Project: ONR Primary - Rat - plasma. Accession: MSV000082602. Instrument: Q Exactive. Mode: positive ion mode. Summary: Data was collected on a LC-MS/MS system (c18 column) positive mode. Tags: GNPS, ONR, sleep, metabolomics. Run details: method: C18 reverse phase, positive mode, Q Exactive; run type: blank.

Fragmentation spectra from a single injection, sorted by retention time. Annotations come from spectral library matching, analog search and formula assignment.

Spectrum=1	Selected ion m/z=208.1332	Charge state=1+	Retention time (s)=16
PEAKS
58.065,9.76 [C3H8N+ loss of C9H10O2] 84.960,23.69 102.970,3.85 107.049,10.17 [C7H7O+ loss of C5H11NO] 131.002,3.50
143.997,3.75 149.012,15.22 149.060,100.00 [C9H9O2+ loss of C3H9N] 190.086,3.52 208.133,64.70 [precursor]
ID: Composition C12H18NO2+; not identified further. Confidence 1.00.

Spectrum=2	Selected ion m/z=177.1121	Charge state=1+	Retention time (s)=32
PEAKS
55.935,8.64 88.968,7.56 89.060,100.00 [C4H9O2+ loss of C4H8O2] 119.049,19.92 128.951,23.69
131.974,7.62 146.961,23.55 153.956,7.75 172.952,5.48 177.112,17.65 [precursor]
ID: Composition C8H17O4+; not identified further. Confidence 0.98.

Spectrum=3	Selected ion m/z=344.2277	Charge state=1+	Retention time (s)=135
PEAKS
89.060,100.00 [C4H9O2+ from *CCOCCO] 133.086,62.30 [C6H13O3+ from *CCOCCOCCO] 177.112,11.53 [C8H17O4+ from *CCOCCOCCOCCO] 239.149,2.21 327.201,24.95 [C14H31O8+ loss of NH3]
ID: Best structure, with high confidence: heptaethylene glycol, OCCOCCOCCOCCOCCOCCOCCO (C14H30O8, [M+NH4]+). Class: Organooxygen compounds. Confidence 0.96.
Structure candidates for C14H30O8 [M+NH4]+, most likely first: 0.96 heptaethylene glycol, OCCOCCOCCOCCOCCOCCOCCO; 0.04 not listed

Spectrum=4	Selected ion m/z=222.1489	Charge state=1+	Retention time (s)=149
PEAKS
58.065,3.54 [C3H8N+ loss of C10H12O2] 84.960,3.59 91.055,3.27 [C7H7+ loss of C6H13NO2] 102.943,2.60 119.049,4.24 [C8H7O+ loss of C5H13NO]
163.076,3.81 [C10H11O2+ loss of C3H9N] 176.143,5.50 [C12H18N+ loss of CH2O2] 176.979,2.79 204.138,78.91 [C13H18NO+ loss of H2O] 222.149,100.00 [precursor]
ID: Composition C13H20NO2+; not identified further. Confidence 0.99.

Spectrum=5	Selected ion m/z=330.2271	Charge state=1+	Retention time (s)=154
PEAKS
76.076,7.99 [C3H10NO+] 81.070,8.16 [C6H9+] 84.081,8.67 [C5H10N+] 115.039,3.13 116.107,100.00 [C6H14NO+]
123.117,27.00 [C9H15+] 142.123,2.31 330.228,30.00 [precursor]
ID: C17H32NO5+; most likely C17H31NO5 as [M+H]+. No structure assigned. Class: Fatty Acyls. Confidence 0.97.
Structure candidates for C17H31NO5 [M+H]+, most likely first: 0.09 COCCN1C(C)(C)CC(OC(=O)CCCC(=O)O)CC1(C)C (in silico); 0.06 COCCN1C(C)(C)CC(OC(=O)CCC(=O)OC)CC1(C)C (in silico); 0.85 not listed

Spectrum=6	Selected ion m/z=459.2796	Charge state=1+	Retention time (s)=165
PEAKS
87.044,10.77 [C4H7O2+] 89.060,100.00 [C4H9O2+ from *CCOCCO] 123.116,5.28 [C9H15+] 133.086,51.07 [C6H13O3+ from *CCOCCOCCO] 134.089,3.35
177.112,17.77 [C8H17O4+ from *CCOCCOCCOCCO] 216.124,3.22 246.133,7.07 261.891,3.14
ID: Best structure, with high confidence: decaethylene glycol, OCCOCCOCCOCCOCCOCCOCCOCCOCCOCCO (C20H42O11, [M+H]+). Class: Organooxygen compounds. Confidence 0.90.
Structure candidates for C20H42O11 [M+H]+, most likely first: 0.90 decaethylene glycol, OCCOCCOCCOCCOCCOCCOCCOCCOCCOCCO; 0.10 not listed

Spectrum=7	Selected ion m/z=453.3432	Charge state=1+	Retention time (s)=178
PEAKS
100.112,39.55 [C6H14N+] 128.071,4.65 [C6H10NO2+] 182.154,12.40 [C11H20NO+] 209.165,32.62 [C12H21N2O+] 210.149,32.01 [C12H20NO2+]
226.191,13.28 [C12H24N3O+] 326.279,5.24 336.228,9.11 [C18H30N3O3+ loss of C6H15NO] 435.332,34.50 [C24H43N4O3+ loss of H2O] 453.343,100.00 [precursor]
ID: Composition C24H45N4O4+; not identified further. Class: Lactams. Confidence 1.00.

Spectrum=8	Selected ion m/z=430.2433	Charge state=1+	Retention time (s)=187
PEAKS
81.070,9.88 [C6H9+] 84.081,7.26 [C5H10N+] 99.044,6.15 [C5H7O2+] 102.091,8.66 [C5H12NO+] 115.039,12.66 [C5H7O3+]
123.117,26.51 [C9H15+] 159.065,27.10 [C7H11O4+] 216.123,100.00 [C10H18NO4+] 217.127,4.94 430.243,21.45 [precursor]
ID: Composition C21H36NO8+; not identified further. Class: Carboxylic acids and derivatives. Confidence 0.99.

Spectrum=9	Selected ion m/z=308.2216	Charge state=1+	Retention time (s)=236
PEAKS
80.948,1.45 101.060,0.95 179.131,1.70 220.907,1.25 262.215,2.04
284.156,1.14 290.211,45.14 [C18H28NO2+ loss of H2O] 291.214,5.03 308.221,100.00 [precursor]
ID: C18H30NO3+; most likely C18H29NO3 as [M+H]+. No structure assigned. Confidence 0.99.
Structure candidates for C18H29NO3 [M+H]+, most likely first: 0.06 1-hydroxy-12-(5-hydroxy-6-methylpyridin-2-yl)dodecan-6-one, Cc1nc(CCCCCCC(=O)CCCCCO)ccc1O; 0.04 12-(4-hydroxyanilino)dodecanoic acid, O=C(O)CCCCCCCCCCCNc1ccc(O)cc1; 0.03 O=C(O)CC1(CN2CC3(CCCCC3)CC2=O)CCCCC1; 0.87 not listed

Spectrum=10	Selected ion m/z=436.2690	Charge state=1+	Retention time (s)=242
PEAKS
115.991,2.60 279.825,2.70 290.211,67.63 [C18H28NO2+ loss of C6H10O4] 291.214,3.05 330.368,3.11
404.678,2.42 418.259,18.63 [C24H36NO5+ loss of H2O] 436.269,100.00 [precursor]
ID: C24H38NO6+; most likely C24H37NO6 as [M+H]+. No structure assigned. Confidence 0.75.

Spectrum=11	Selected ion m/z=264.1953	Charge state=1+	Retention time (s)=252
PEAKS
53.055,4.55 84.960,6.55 154.947,5.88 218.190,31.10 [C15H24N+ loss of CH2O2] 246.185,55.76 [C16H24NO+ loss of H2O]
264.195,100.00 [precursor]
ID: C16H26NO2+; most likely C16H25NO2 as [M+H]+. No structure assigned. Confidence 0.75.
Structure candidates for C16H25NO2 [M+H]+, most likely first: 0.33 Fawcettimine, CC1CC2CC(=O)C3CCCN4CCCC23C4(O)C1; 0.11 CC1CC(O)C23CCCN4CCCC42C(=O)CC3C1; 0.08 Flabelliformine (Clavatine), CC1CC2CC(=O)C3(O)CCCN4CCCC2C43C1; 0.48 not listed

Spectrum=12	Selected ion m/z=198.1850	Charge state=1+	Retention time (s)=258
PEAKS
55.055,27.27 [C4H7+ loss of C8H17NO] 69.070,44.12 [C5H9+ loss of C7H15NO] 81.070,29.88 [C6H9+ loss of C6H15NO] 83.086,100.00 [C6H11+ loss of C6H13NO] 97.101,57.57 [C7H13+ loss of C5H11NO]
107.085,34.77 [C8H11+ loss of C4H13NO] 114.091,27.27 [C6H12NO+ loss of C6H12] 163.148,85.45 [C12H19+ loss of H2O + NH3] 181.159,42.90 [C12H21O+ loss of NH3] 198.185,85.99 [precursor]
ID: Composition C12H24NO+; not identified further. Confidence 1.00.

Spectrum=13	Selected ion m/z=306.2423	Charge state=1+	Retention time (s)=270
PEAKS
60.953,2.63 65.971,2.75 80.948,4.95 167.993,14.77 183.080,3.12
266.140,3.24 288.231,42.02 [C19H30NO+ loss of H2O] 306.242,100.00 [precursor]
ID: Composition C19H32NO2+; not identified further. Confidence 0.99.

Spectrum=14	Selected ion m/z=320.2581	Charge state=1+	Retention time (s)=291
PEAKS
232.879,3.81 242.104,2.82 274.851,4.78 302.247,38.13 [C20H32NO+ loss of H2O] 320.258,100.00 [precursor]
ID: Composition C20H34NO2+; not identified further. Confidence 0.99.

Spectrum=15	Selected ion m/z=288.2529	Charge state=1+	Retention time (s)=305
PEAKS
55.055,8.86 [C4H7+] 57.070,8.81 [C4H9+] 71.086,5.98 [C5H11+] 83.086,44.75 [C6H11+] 88.076,10.64 [C4H10NO+]
100.112,24.80 [C6H14N+ loss of C10H20O3] 106.086,10.76 [C4H12NO2+ loss of C12H22O] 118.123,100.00 [C6H16NO+ loss of C10H18O2] 270.243,37.26 [C16H32NO2+ loss of H2O] 288.254,22.62 [precursor]
ID: C16H34NO3+; most likely C16H33NO3 as [M+H]+. No structure assigned. Class: Fatty Acyls. Confidence 0.96.

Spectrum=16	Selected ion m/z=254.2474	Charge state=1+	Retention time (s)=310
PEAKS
100.076,30.81 [C5H10NO+ loss of C11H22] 129.918,5.80 195.138,10.42 220.883,9.55 254.248,100.00 [precursor]
ID: Composition C16H32NO+; not identified further. Confidence 0.90.

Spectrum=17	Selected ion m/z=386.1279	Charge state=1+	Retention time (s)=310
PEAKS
108.044,4.59 [C6H6NO+] 156.012,3.92 [C6H6NO2S+] 157.049,3.06 166.114,3.25 229.108,60.11 [C12H13N4O+ loss of C6H7NO2S]
230.115,29.76 [C12H14N4O+•] 231.124,26.44 [C12H15N4O+ loss of C6H5NO2S] 246.961,3.54 320.021,3.42 386.128,100.00 [precursor]
ID: C18H20N5O3S+; most likely C18H19N5O3S as [M+H]+. No structure assigned. Class: Benzene and substituted derivatives. Confidence 0.97.
Structure candidates for C18H19N5O3S [M+H]+, most likely first: 0.11 Nc1ccc(S(=O)(=O)Nc2nc3ccccc3nc2N2CCOCC2)cc1; 0.89 not listed

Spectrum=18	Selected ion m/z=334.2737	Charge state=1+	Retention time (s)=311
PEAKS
105.070,1.57 [C8H9+] 165.166,1.67 241.777,1.55 288.268,1.89 [C20H34N+ loss of CH2O2] 303.789,1.52
316.263,37.33 [C21H34NO+ loss of H2O] 317.266,5.69 334.274,100.00 [precursor]
ID: Composition C21H36NO2+; not identified further. Confidence 1.00.

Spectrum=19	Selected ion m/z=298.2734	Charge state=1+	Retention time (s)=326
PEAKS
57.070,54.25 [C4H9+] 69.070,59.33 [C5H9+] 71.086,63.96 [C5H11+] 81.070,100.00 [C6H9+] 83.086,53.56 [C6H11+]
95.085,82.37 [C7H11+] 97.101,57.67 [C7H13+] 109.102,46.41 [C8H13+ loss of C10H23NO2] 123.117,37.74 [C9H15+ loss of C9H21NO2] 263.237,40.38 [C18H31O+ loss of H2O + NH3]
ID: Composition C18H36NO2+; not identified further. Confidence 1.00.

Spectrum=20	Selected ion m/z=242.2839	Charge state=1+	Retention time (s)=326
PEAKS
57.070,11.27 [C4H9+ loss of C12H27N] 71.086,18.09 [C5H11+ loss of C11H25N] 82.980,3.78 125.080,3.88 154.814,4.39
198.234,4.50 242.284,100.00 [precursor]
ID: Composition C16H36N+; not identified further. Class: Organonitrogen compounds. Confidence 1.00.

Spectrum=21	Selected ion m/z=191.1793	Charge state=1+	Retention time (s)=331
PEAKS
57.070,7.68 [C4H9+ loss of C10H14] 83.086,11.38 [C6H11+ loss of C8H12] 93.069,9.46 [C7H9+ loss of C7H14] 107.085,13.07 [C8H11+ loss of C6H12] 121.101,27.61 [C9H13+ loss of C5H10]
135.117,100.00 [C10H15+ loss of C4H8] 149.941,25.83 167.951,45.02 168.947,12.29 191.179,34.64 [precursor]
ID: Composition C14H23+; not identified further. This ion alone may not settle the call. Confidence 0.96.

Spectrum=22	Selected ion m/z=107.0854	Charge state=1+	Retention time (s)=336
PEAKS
65.039,13.71 [C5H5+ loss of C3H6] 66.975,16.02 67.054,3.50 79.054,22.12 [C6H7+ loss of C2H4] 85.007,47.24
91.054,100.00 [C7H7+ loss of CH4] 94.012,9.84 95.049,3.99 105.070,41.60 107.085,97.12 [precursor]
ID: Composition C8H11+; not identified further. Confidence 1.00.
Structure candidates for C8H12O [M+H-H2O]+, most likely first: 0.07 2,5-dimethylcyclohexa-2,4-dien-1-ol, CC1=CC=C(C)C(O)C1; 0.06 1,5-dimethylcyclohexa-2,4-dien-1-ol, CC1=CC=CC(C)(O)C1; 0.05 1,4-dimethylcyclohexa-2,4-dien-1-ol, CC1=CCC(C)(O)C=C1; 0.82 not listed

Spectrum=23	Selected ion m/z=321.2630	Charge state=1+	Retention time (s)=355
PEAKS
57.070,17.10 [C4H9+] 71.086,33.35 [C5H11+] 85.101,20.65 [C6H13+] 89.060,100.00 133.086,26.93
177.112,3.78 195.122,12.81 [C8H19O5+ loss of C9H18] 274.852,7.71 299.061,7.73 321.263,4.17 [precursor]
ID: C17H37O5+; most likely C17H36O5 as [M+H]+. No structure assigned. Class: Organooxygen compounds. Confidence 0.98.
Structure candidates for C17H36O5 [M+H]+, most likely first: 0.30 2-[2-[2-(2-nonoxyethoxy)ethoxy]ethoxy]ethanol, CCCCCCCCCOCCOCCOCCOCCO; 0.04 2-[2-[2-[2-(7-methyloctoxy)ethoxy]ethoxy]ethoxy]ethanol, CC(C)CCCCCCOCCOCCOCCOCCO; 0.66 not listed

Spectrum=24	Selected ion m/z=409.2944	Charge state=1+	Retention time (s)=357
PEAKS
69.034,100.00 [C4H5O+] 81.070,6.92 [C6H9+] 83.049,7.56 [C5H7O+] 85.029,9.80 [C4H5O2+] 111.044,6.11 [C6H7O2+]
129.055,17.43 [C6H9O3+] 245.192,5.02 263.236,6.59 [C18H31O+ loss of C6H10O4] 266.861,5.38 304.006,5.06
ID: Formula only (level 4): C24H40O5, [M+H]+.

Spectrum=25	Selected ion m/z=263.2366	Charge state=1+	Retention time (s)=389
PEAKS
67.055,43.43 [C5H7+ loss of C13H24O] 81.070,62.99 [C6H9+ loss of C12H22O] 93.070,17.83 [C7H9+ loss of C11H22O] 95.085,66.16 [C7H11+ loss of C11H20O] 109.101,34.59 [C8H13+ loss of C10H18O]
121.101,11.16 [C9H13+ loss of C9H18O] 123.117,10.13 [C9H15+ loss of C9H16O] 133.101,20.62 [C10H13+ loss of C8H18O] 245.226,33.23 [C18H29+ loss of H2O] 263.237,100.00 [precursor]
ID: Composition C18H31O+; not identified further. Class: Fatty Acyls. Confidence 1.00.

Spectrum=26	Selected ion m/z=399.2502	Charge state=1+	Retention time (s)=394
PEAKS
55.055,45.92 [C4H7+] 57.070,96.24 [C4H9+] 59.049,7.81 [C3H7O+] 83.086,43.80 [C6H11+] 98.984,24.69 [H4O4P+]
101.096,49.41 [C6H13O+] 143.010,19.25 [C2H8O5P+] 199.073,100.00 [C6H16O5P+] 299.161,21.14 [C12H28O6P+ loss of C6H12O] 380.315,7.49
ID: Composition C18H40O7P+; not identified further. Class: Organic phosphoric acids and derivatives. Confidence 1.00.

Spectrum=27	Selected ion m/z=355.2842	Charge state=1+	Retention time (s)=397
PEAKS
57.070,38.48 [C4H9+] 69.070,57.52 [C5H9+] 71.086,88.92 [C5H11+] 81.070,80.03 [C6H9+] 83.086,100.00 [C6H11+]
95.085,68.75 [C7H11+] 97.101,84.57 [C7H13+] 99.080,49.71 [C6H11O+] 109.101,39.89 [C8H13+] 355.282,60.21 [precursor]
ID: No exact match. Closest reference: MG 16:1 ([M+H-H2O]+ 311.2581), shifted by +44.0262 (+C2H4O). Ion formula C21H39O4+. Treat the relationship as a lead only.

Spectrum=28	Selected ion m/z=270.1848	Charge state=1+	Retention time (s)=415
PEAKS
57.034,29.86 [C3H5O+] 119.145,2.57 172.113,3.08 186.128,3.83 212.143,6.20 [C15H18N+ loss of C3H6O]
214.159,100.00 [C15H20N+ loss of C3H4O] 215.162,5.42 270.184,28.25 [precursor]
ID: C18H24NO+; most likely C18H23NO as [M+H]+. No structure assigned. Confidence 0.96.

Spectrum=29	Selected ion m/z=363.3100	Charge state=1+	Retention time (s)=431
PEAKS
57.070,29.79 [C4H9+] 68.003,4.75 71.086,23.47 [C5H11+] 81.085,4.87 85.101,7.36 [C6H13+]
89.060,100.00 96.054,5.97 107.070,8.02 [C4H11O3+] 133.086,35.38 195.123,12.83 [C8H19O5+ loss of C12H24]
ID: [M+H]+ of C20H42O5. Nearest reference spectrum 3,6,9,12-Tetraoxatetracosan-1-ol, CCCCCCCCCCCCOCCOCCOCCOCCO; the fit is partial, so an isomer is as likely. Branching and double-bond position are not determined by this spectrum.

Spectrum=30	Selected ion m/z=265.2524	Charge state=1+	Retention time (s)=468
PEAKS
69.070,67.87 [C5H9+ loss of C13H24O] 81.070,47.00 [C6H9+ loss of C12H24O] 83.086,60.06 [C6H11+ loss of C12H22O] 95.086,62.65 [C7H11+ loss of C11H22O] 97.101,56.69 [C7H13+ loss of C11H20O]
109.101,31.15 [C8H13+ loss of C10H20O] 121.101,32.76 [C9H13+ loss of C9H20O] 135.117,31.37 [C10H15+ loss of C8H18O] 247.242,42.60 [C18H31+ loss of H2O] 265.252,100.00 [precursor]
ID: Composition C18H33O+; not identified further. Class: Fatty Acyls. Confidence 1.00.
